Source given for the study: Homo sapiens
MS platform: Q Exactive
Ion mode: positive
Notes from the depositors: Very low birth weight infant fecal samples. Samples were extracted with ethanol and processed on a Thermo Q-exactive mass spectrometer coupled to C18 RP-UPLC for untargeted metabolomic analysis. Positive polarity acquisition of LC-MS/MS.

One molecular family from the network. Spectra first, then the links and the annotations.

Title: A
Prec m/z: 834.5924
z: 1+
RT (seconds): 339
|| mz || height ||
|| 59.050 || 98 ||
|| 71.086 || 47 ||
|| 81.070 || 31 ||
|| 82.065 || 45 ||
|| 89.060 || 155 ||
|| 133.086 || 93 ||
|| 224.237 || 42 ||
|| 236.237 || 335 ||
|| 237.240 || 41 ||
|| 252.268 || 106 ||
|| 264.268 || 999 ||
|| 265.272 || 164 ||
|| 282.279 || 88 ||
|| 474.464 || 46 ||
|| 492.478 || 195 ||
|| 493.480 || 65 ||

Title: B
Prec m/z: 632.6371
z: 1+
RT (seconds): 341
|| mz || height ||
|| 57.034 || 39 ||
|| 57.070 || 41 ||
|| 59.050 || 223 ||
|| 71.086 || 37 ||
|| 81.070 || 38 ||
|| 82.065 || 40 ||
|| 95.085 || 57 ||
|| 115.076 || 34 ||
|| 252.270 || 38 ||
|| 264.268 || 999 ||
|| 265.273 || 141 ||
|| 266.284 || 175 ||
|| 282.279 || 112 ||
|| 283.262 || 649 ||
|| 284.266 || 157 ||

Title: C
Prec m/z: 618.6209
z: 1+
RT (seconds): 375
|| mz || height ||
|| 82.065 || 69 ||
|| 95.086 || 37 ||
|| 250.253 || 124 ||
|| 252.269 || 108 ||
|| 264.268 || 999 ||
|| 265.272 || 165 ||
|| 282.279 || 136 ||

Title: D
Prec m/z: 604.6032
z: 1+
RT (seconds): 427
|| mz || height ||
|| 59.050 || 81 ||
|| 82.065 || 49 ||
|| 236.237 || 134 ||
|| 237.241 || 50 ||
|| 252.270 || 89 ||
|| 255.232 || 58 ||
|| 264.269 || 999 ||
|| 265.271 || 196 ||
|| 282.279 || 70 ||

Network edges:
D to C: +14.018, +CH2
D to A: +229.989, +C4H6O11
D to B: +28.034, +C2H4

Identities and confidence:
D: Fragments are those of a ceramide. Mass fits Cer 18:1;O2/22:0, C40H79NO3, as [M+H-H2O]+.
C: Level 3: Cer 18:1;O2/23:0 | C41H81NO3 | [M+H-H2O]+.
A: C44H84NO13+; most likely C44H83NO13 as [M+H]+. No structure assigned. Likely class: Sphingolipids.
B: ceramide; Cer 18:1;O2/24:0; C42H83NO3; [M+H-H2O]+. Double-bond positions are not determined.
